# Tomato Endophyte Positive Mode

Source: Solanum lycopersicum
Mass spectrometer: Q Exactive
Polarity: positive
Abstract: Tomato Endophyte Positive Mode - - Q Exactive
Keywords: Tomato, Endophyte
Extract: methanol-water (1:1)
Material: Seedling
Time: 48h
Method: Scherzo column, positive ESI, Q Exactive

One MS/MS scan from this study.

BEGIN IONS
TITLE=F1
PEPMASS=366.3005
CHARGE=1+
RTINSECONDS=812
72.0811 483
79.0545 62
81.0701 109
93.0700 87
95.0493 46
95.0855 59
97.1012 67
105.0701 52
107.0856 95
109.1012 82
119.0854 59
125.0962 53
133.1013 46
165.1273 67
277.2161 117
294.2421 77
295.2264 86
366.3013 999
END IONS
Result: Fragments: 277.2161 C18H29O2+, 72.0811 C4H10N+. Ion formula C22H40NO3+; adduct and structure open. (p = 0.99)
